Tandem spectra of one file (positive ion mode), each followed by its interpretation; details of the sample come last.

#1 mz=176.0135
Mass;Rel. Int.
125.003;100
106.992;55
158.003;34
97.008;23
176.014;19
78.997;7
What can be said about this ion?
No confident match or formula. tR 1.4 min.

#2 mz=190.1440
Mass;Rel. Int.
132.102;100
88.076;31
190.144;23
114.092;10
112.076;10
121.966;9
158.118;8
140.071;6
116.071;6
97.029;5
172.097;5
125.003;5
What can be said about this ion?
Ion C9H20NO3+, likely [M+H]+ of C9H19NO3; structure open. Estimated probability 0.91. tR 0.9 min.
Fragment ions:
190.144: C9H20NO3+ (precursor)
158.118: C8H16NO2+ loss of CH4O
132.102: C6H14NO2+ loss of C3H6O
116.071: C5H10NO2+ loss of C4H10O
114.092: C6H12NO+ loss of C3H8O2
112.076: C6H10NO+ loss of C3H10O2
97.029: C5H5O2+ loss of C4H15NO
88.076: C4H10NO+
Chance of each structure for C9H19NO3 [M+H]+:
4-[bis(2-hydroxyethyl)amino]pentan-2-one, CC(=O)CC(C)N(CCO)CCO: 6%
4-(dimethylamino)-6-methoxy-2-methyloxan-3-ol, COC1CC(N(C)C)C(O)C(C)O1: 5%
other: 89%

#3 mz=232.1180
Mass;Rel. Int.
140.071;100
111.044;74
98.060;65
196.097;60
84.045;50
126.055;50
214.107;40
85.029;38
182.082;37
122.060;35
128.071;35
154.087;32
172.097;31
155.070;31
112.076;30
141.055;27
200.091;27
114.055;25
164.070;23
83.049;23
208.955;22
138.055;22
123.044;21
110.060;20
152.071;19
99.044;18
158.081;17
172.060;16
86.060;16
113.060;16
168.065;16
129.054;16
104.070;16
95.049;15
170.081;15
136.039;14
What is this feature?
Ion formula C10H18NO5+; adduct and structure open. Estimated probability 1.00. tR 1.2 min.
Fragment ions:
214.107: C10H16NO4+ loss of H2O
196.097: C10H14NO3+ loss of 2 H2O
182.082: C9H12NO3+ loss of CH6O2
172.097: C8H14NO3+ loss of C2H4O2
172.060: C7H10NO4+ loss of C3H8O
170.081: C8H12NO3+ loss of C2H6O2
168.065: C8H10NO3+ loss of C2H8O2
164.070: C9H10NO2+ loss of CH8O3
158.081: C7H12NO3+ loss of C3H6O2
155.070: C8H11O3+ loss of C2H7NO2
154.087: C8H12NO2+ loss of C2H6O3
152.071: C8H10NO2+ loss of C2H8O3
141.055: C7H9O3+ loss of C3H9NO2
140.071: C7H10NO2+ loss of C3H8O3
138.055: C7H8NO2+ loss of C3H10O3
136.039: C7H6NO2+ loss of C3H12O3
129.054: C6H9O3+
128.071: C6H10NO2+
126.055: C6H8NO2+
123.044: C7H7O2+
122.060: C7H8NO+
114.055: C5H8NO2+
113.060: C6H9O2+
112.076: C6H10NO+
111.044: C6H7O2+
110.060: C6H8NO+
104.070: C4H10NO2+
99.044: C5H7O2+
98.060: C5H8NO+
95.049: C6H7O+
86.060: C4H8NO+
85.029: C4H5O2+
84.045: C4H6NO+
83.049: C5H7O+

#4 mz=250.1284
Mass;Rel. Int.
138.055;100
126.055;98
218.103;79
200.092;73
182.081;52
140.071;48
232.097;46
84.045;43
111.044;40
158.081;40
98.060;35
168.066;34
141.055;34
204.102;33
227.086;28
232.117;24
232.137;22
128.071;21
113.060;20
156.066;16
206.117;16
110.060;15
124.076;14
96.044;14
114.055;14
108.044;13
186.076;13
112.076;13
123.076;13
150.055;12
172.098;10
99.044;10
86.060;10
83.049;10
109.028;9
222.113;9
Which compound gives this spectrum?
Ion C10H20NO6+, likely [M+H]+ of C10H19NO6; structure open. Estimated probability 0.91. tR 1.2 min.
Fragment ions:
218.103: C9H16NO5+ loss of CH4O
200.092: C9H14NO4+ loss of CH6O2
186.076: C8H12NO4+ loss of C2H8O2
182.081: C9H12NO3+ loss of CH8O3
172.098: C8H14NO3+ loss of C2H6O3
168.066: C8H10NO3+ loss of C2H10O3
158.081: C7H12NO3+ loss of C3H8O3
156.066: C7H10NO3+ loss of C3H10O3
150.055: C8H8NO2+
141.055: C7H9O3+
140.071: C7H10NO2+
138.055: C7H8NO2+
128.071: C6H10NO2+
126.055: C6H8NO2+
124.076: C7H10NO+
114.055: C5H8NO2+
113.060: C6H9O2+
112.076: C6H10NO+
111.044: C6H7O2+
110.060: C6H8NO+
109.028: C6H5O2+
108.044: C6H6NO+
99.044: C5H7O2+
98.060: C5H8NO+
96.044: C5H6NO+
86.060: C4H8NO+
84.045: C4H6NO+
83.049: C5H7O+

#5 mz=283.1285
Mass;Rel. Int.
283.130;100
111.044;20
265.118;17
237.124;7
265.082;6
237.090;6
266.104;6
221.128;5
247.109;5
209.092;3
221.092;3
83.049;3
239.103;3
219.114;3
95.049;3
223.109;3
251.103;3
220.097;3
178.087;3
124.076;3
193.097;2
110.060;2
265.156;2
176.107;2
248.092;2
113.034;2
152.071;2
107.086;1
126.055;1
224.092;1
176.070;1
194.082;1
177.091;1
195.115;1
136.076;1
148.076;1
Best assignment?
Ion formula C13H19N2O5+; adduct and structure open. Estimated probability 0.99. tR 1.1 min.
Fragment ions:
283.130: C13H19N2O5+ (precursor)
265.118: C13H17N2O4+ loss of H2O
251.103: C12H15N2O4+ loss of CH4O
248.092: C13H14NO4+ loss of H2O + NH3
247.109: C13H15N2O3+ loss of 2 H2O
239.103: C11H15N2O4+ loss of C2H4O
237.124: C12H17N2O3+ loss of CH2O2
224.092: C11H14NO4+ loss of C2H5NO
223.109: C11H15N2O3+ loss of C2H4O2
221.128: C12H17N2O2+ loss of CH2O3
221.092: C11H13N2O3+ loss of C2H6O2
220.097: C12H14NO3+ loss of CH5NO2
219.114: C12H15N2O2+ loss of CH2O2 + H2O
209.092: C10H13N2O3+ loss of C3H6O2
194.082: C10H12NO3+ loss of C3H7NO2
193.097: C10H13N2O2+ loss of C3H6O3
178.087: C10H12NO2+
177.091: C11H13O2+
176.107: C11H14NO+
176.070: C10H10NO2+
152.071: C8H10NO2+
148.076: C9H10NO+
136.076: C8H10NO+
126.055: C6H8NO2+
124.076: C7H10NO+
113.034: C4H5N2O2+
111.044: C6H7O2+
110.060: C6H8NO+
107.086: C8H11+
95.049: C6H7O+
83.049: C5H7O+

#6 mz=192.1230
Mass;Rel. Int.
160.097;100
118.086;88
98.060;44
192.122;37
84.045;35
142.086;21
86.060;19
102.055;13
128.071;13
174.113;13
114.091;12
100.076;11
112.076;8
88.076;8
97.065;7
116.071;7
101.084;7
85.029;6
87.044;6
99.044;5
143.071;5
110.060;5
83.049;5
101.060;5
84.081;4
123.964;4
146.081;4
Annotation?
Ion formula C8H18NO4+; adduct and structure open. Estimated probability 1.00. tR 0.9 min.
Fragment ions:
192.122: C8H18NO4+ (precursor)
174.113: C8H16NO3+ loss of H2O
160.097: C7H14NO3+ loss of CH4O
146.081: C6H12NO3+ loss of C2H6O
143.071: C7H11O3+ loss of CH7NO
142.086: C7H12NO2+ loss of CH6O2
128.071: C6H10NO2+ loss of C2H8O2
118.086: C5H12NO2+ loss of C3H6O2
116.071: C5H10NO2+ loss of C3H8O2
114.091: C6H12NO+ loss of C2H6O3
112.076: C6H10NO+ loss of C2H8O3
110.060: C6H8NO+ loss of C2H10O3
102.055: C4H8NO2+ loss of C4H10O2
101.060: C5H9O2+ loss of C3H9NO2
100.076: C5H10NO+ loss of C3H8O3
99.044: C5H7O2+ loss of C3H11NO2
98.060: C5H8NO+ loss of C3H10O3
97.065: C6H9O+ loss of C2H9NO3
88.076: C4H10NO+
87.044: C4H7O2+
86.060: C4H8NO+
85.029: C4H5O2+
84.081: C5H10N+
84.045: C4H6NO+
83.049: C5H7O+

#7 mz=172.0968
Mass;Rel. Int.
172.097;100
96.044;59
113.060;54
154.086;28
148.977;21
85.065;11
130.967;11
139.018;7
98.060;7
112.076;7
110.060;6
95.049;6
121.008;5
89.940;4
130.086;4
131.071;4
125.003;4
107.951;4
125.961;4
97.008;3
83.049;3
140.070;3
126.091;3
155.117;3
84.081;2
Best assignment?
Ion formula C8H14NO3+; adduct and structure open. Estimated probability 0.99. tR 1.3 min.
Fragment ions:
172.097: C8H14NO3+ (precursor)
154.086: C8H12NO2+ loss of H2O
140.070: C7H10NO2+ loss of CH4O
131.071: C6H11O3+ loss of C2H3N
130.086: C6H12NO2+ loss of C2H2O
126.091: C7H12NO+ loss of CH2O2
113.060: C6H9O2+ loss of C2H5NO
112.076: C6H10NO+ loss of C2H4O2
110.060: C6H8NO+ loss of C2H6O2
98.060: C5H8NO+ loss of C3H6O2
96.044: C5H6NO+ loss of C3H8O2
95.049: C6H7O+ loss of C2H7NO2
85.065: C5H9O+ loss of C3H5NO2
84.081: C5H10N+ loss of C3H4O3
83.049: C5H7O+ loss of C3H7NO2

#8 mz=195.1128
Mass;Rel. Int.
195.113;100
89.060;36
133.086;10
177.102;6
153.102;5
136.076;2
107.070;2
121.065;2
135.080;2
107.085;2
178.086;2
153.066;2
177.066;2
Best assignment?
Ion formula C10H15N2O2+; adduct and structure open. Estimated probability 1.00. tR 1.2 min.
Fragment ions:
195.113: C10H15N2O2+ (precursor)
178.086: C10H12NO2+ loss of NH3
177.102: C10H13N2O+ loss of H2O
153.102: C8H13N2O+ loss of C2H2O
153.066: C7H9N2O2+ loss of C3H6
136.076: C8H10NO+ loss of C2H5NO
135.080: C9H11O+ loss of CH4N2O
121.065: C8H9O+ loss of C2H6N2O
107.085: C8H11+ loss of C2H4N2O2

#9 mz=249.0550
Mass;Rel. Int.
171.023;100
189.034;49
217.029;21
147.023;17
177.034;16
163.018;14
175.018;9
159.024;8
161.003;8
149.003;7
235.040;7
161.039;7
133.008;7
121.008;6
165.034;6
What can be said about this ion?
Tentative composition C16H9O3+. Estimated probability 0.66. tR 1.0 min.

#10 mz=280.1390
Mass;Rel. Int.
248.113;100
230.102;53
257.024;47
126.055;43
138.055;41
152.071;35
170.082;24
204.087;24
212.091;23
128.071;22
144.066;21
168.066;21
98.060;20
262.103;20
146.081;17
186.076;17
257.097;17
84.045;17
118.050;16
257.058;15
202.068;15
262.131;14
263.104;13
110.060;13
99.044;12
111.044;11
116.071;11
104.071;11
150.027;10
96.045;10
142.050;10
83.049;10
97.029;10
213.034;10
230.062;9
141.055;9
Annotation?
Ion C11H22NO7+, likely [M+H]+ of C11H21NO7; structure open. Estimated probability 0.92. tR 1.0 min.
Fragment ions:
248.113: C10H18NO6+ loss of CH4O
230.102: C10H16NO5+ loss of CH6O2
212.091: C10H14NO4+ loss of CH8O3
204.087: C8H14NO5+ loss of C3H8O2
186.076: C8H12NO4+ loss of C3H10O3
170.082: C8H12NO3+
168.066: C8H10NO3+
152.071: C8H10NO2+
146.081: C6H12NO3+
144.066: C6H10NO3+
142.050: C6H8NO3+
141.055: C7H9O3+
138.055: C7H8NO2+
128.071: C6H10NO2+
126.055: C6H8NO2+
118.050: C4H8NO3+
116.071: C5H10NO2+
111.044: C6H7O2+
110.060: C6H8NO+
104.071: C4H10NO2+
99.044: C5H7O2+
98.060: C5H8NO+
97.029: C5H5O2+
96.045: C5H6NO+
84.045: C4H6NO+
83.049: C5H7O+

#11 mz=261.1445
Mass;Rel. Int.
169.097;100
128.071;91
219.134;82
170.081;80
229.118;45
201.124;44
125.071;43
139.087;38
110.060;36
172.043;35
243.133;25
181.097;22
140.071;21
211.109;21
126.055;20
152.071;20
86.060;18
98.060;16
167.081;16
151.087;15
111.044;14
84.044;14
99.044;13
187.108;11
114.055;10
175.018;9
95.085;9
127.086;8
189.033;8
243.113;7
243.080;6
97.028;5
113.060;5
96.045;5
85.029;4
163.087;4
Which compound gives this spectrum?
Ion C11H21N2O5+, likely [M+H]+ of C11H20N2O5; structure open. Estimated probability 0.96. tR 1.3 min.
Fragment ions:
229.118: C10H17N2O4+ loss of CH4O
219.134: C9H19N2O4+ loss of C2H2O
211.109: C10H15N2O3+ loss of CH6O2
201.124: C9H17N2O3+ loss of C2H4O2
187.108: C8H15N2O3+ loss of C3H6O2
181.097: C9H13N2O2+ loss of C2H8O3
170.081: C8H12NO3+ loss of C3H9NO2
169.097: C8H13N2O2+ loss of C3H8O3
167.081: C8H11N2O2+ loss of C3H10O3
163.087: C9H11N2O+ loss of C2H10O4
152.071: C8H10NO2+
151.087: C8H11N2O+
140.071: C7H10NO2+
139.087: C7H11N2O+
128.071: C6H10NO2+
127.086: C6H11N2O+
126.055: C6H8NO2+
125.071: C6H9N2O+
114.055: C5H8NO2+
113.060: C6H9O2+
111.044: C6H7O2+
110.060: C6H8NO+
99.044: C5H7O2+
98.060: C5H8NO+
97.028: C5H5O2+
96.045: C5H6NO+
95.085: C7H11+
86.060: C4H8NO+
85.029: C4H5O2+
84.044: C4H6NO+

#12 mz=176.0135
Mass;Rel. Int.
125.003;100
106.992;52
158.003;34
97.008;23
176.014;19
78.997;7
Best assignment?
Not annotated. tR 1.2 min.

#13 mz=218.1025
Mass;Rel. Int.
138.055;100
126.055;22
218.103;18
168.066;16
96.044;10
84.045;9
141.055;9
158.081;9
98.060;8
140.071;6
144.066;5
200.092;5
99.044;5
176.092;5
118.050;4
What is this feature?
Ion formula C9H16NO5+; adduct and structure open. Estimated probability 1.00. tR 0.9 min.
Fragment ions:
218.103: C9H16NO5+ (precursor)
200.092: C9H14NO4+ loss of H2O
176.092: C7H14NO4+ loss of C2H2O
168.066: C8H10NO3+ loss of CH6O2
158.081: C7H12NO3+ loss of C2H4O2
144.066: C6H10NO3+ loss of C3H6O2
141.055: C7H9O3+ loss of C2H7NO2
140.071: C7H10NO2+ loss of C2H6O3
138.055: C7H8NO2+ loss of C2H8O3
126.055: C6H8NO2+ loss of C3H8O3
118.050: C4H8NO3+
99.044: C5H7O2+
98.060: C5H8NO+
96.044: C5H6NO+
84.045: C4H6NO+

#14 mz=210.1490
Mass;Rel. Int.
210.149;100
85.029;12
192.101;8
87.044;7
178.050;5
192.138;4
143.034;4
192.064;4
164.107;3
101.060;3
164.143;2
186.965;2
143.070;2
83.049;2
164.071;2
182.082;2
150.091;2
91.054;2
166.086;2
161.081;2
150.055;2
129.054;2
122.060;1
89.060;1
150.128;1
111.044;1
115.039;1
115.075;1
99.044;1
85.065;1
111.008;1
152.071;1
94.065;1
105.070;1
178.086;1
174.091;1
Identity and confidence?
Ion formula C12H20NO2+; adduct and structure open. Estimated probability 1.00. tR 1.5 min.
Fragment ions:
210.149: C12H20NO2+ (precursor)
192.138: C12H18NO+ loss of H2O
166.086: C9H12NO2+ loss of C3H8
164.143: C11H18N+ loss of CH2O2
164.107: C10H14NO+ loss of C2H6O
152.071: C8H10NO2+ loss of C4H10
150.128: C10H16N+ loss of C2H4O2
150.091: C9H12NO+ loss of C3H8O
122.060: C7H8NO+ loss of C5H12O
115.075: C6H11O2+ loss of C6H9N
111.044: C6H7O2+ loss of C6H13N
105.070: C8H9+
101.060: C5H9O2+
99.044: C5H7O2+
94.065: C6H8N+
91.054: C7H7+
87.044: C4H7O2+
85.065: C5H9O+
85.029: C4H5O2+
83.049: C5H7O+

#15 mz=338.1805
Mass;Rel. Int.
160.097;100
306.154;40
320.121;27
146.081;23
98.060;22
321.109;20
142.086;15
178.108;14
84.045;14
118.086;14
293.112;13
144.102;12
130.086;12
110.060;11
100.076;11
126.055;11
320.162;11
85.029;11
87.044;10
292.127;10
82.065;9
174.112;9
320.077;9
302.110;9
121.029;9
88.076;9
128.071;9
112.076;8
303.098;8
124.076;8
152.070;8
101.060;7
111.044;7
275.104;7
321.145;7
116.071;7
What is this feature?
Ion C14H28NO8+, likely [M+H]+ of C14H27NO8; structure open. Estimated probability 0.94. tR 1.1 min.
Fragment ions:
306.154: C13H24NO7+ loss of CH4O
178.108: C7H16NO4+
174.112: C8H16NO3+
160.097: C7H14NO3+
152.070: C8H10NO2+
146.081: C6H12NO3+
144.102: C7H14NO2+
142.086: C7H12NO2+
130.086: C6H12NO2+
128.071: C6H10NO2+
126.055: C6H8NO2+
124.076: C7H10NO+
121.029: C7H5O2+
118.086: C5H12NO2+
116.071: C5H10NO2+
112.076: C6H10NO+
111.044: C6H7O2+
110.060: C6H8NO+
101.060: C5H9O2+
100.076: C5H10NO+
98.060: C5H8NO+
88.076: C4H10NO+
87.044: C4H7O2+
85.029: C4H5O2+
84.045: C4H6NO+
82.065: C5H8N+

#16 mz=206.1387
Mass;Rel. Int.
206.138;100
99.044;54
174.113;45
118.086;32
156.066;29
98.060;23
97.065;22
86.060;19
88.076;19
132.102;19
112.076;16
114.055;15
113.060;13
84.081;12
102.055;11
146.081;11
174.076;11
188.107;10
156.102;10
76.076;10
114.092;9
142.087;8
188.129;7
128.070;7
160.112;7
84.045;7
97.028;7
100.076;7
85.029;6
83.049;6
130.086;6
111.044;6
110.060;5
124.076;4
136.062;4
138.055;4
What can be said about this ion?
Ion formula C9H20NO4+; adduct and structure open. Estimated probability 1.00. tR 1.2 min.
Fragment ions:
206.138: C9H20NO4+ (precursor)
188.129: C9H18NO3+ loss of H2O
174.113: C8H16NO3+ loss of CH4O
156.102: C8H14NO2+ loss of CH6O2
146.081: C6H12NO3+ loss of C3H8O
142.087: C7H12NO2+ loss of C2H8O2
132.102: C6H14NO2+ loss of C3H6O2
130.086: C6H12NO2+ loss of C3H8O2
128.070: C6H10NO2+ loss of C3H10O2
124.076: C7H10NO+ loss of C2H10O3
118.086: C5H12NO2+ loss of C4H8O2
114.092: C6H12NO+ loss of C3H8O3
113.060: C6H9O2+ loss of C3H11NO2
112.076: C6H10NO+ loss of C3H10O3
111.044: C6H7O2+ loss of C3H13NO2
110.060: C6H8NO+ loss of C3H12O3
102.055: C4H8NO2+
100.076: C5H10NO+
99.044: C5H7O2+
98.060: C5H8NO+
97.065: C6H9O+
97.028: C5H5O2+
88.076: C4H10NO+
86.060: C4H8NO+
85.029: C4H5O2+
84.081: C5H10N+
84.045: C4H6NO+
83.049: C5H7O+
76.076: C3H10NO+

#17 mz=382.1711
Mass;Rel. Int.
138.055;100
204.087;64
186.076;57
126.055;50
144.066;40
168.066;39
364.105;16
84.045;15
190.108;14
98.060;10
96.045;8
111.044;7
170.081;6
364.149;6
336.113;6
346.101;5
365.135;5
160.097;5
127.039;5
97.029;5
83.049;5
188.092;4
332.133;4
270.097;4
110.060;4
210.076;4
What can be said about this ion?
Ion C15H28NO10+, likely [M+H]+ of C15H27NO10; structure open. Estimated probability 0.98. tR 1.2 min.
Fragment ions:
270.097: C12H16NO6+
210.076: C10H12NO4+
204.087: C8H14NO5+
190.108: C8H16NO4+
188.092: C8H14NO4+
186.076: C8H12NO4+
170.081: C8H12NO3+
168.066: C8H10NO3+
160.097: C7H14NO3+
144.066: C6H10NO3+
138.055: C7H8NO2+
127.039: C6H7O3+
126.055: C6H8NO2+
111.044: C6H7O2+
110.060: C6H8NO+
98.060: C5H8NO+
97.029: C5H5O2+
96.045: C5H6NO+
84.045: C4H6NO+
83.049: C5H7O+

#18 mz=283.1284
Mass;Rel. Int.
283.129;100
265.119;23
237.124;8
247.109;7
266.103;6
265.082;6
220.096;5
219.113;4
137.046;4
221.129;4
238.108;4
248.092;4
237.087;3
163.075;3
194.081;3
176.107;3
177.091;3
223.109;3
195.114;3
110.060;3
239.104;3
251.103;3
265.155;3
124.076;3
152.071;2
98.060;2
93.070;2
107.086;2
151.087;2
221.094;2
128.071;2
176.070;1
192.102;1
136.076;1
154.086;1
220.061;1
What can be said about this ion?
Ion formula C13H19N2O5+; adduct and structure open. Estimated probability 1.00. tR 1.5 min.
Fragment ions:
283.129: C13H19N2O5+ (precursor)
266.103: C13H16NO5+ loss of NH3
265.119: C13H17N2O4+ loss of H2O
251.103: C12H15N2O4+ loss of CH4O
248.092: C13H14NO4+ loss of H2O + NH3
239.104: C11H15N2O4+ loss of C2H4O
238.108: C12H16NO4+ loss of CH3NO
237.124: C12H17N2O3+ loss of CH2O2
237.087: C11H13N2O4+ loss of C2H6O
223.109: C11H15N2O3+ loss of C2H4O2
221.129: C12H17N2O2+ loss of CH2O3
220.096: C12H14NO3+ loss of CH5NO2
220.061: C11H10NO4+ loss of C2H9NO
219.113: C12H15N2O2+ loss of CH2O2 + H2O
194.081: C10H12NO3+ loss of C3H7NO2
192.102: C11H14NO2+ loss of C2H5NO3
177.091: C11H13O2+
176.107: C11H14NO+
176.070: C10H10NO2+
163.075: C10H11O2+
154.086: C8H12NO2+
152.071: C8H10NO2+
151.087: C8H11N2O+
136.076: C8H10NO+
128.071: C6H10NO2+
124.076: C7H10NO+
110.060: C6H8NO+
107.086: C8H11+
98.060: C5H8NO+
93.070: C7H9+

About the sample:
Source given for the study: environmental samples
Mass spectrometer: Q-Exactive
Preparation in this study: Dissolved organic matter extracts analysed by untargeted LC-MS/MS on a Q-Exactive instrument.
Method: Q-Exactive LC-MS/MS
Material: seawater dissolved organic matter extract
Data set: DOM Scripps Pier - 02162016
Tags: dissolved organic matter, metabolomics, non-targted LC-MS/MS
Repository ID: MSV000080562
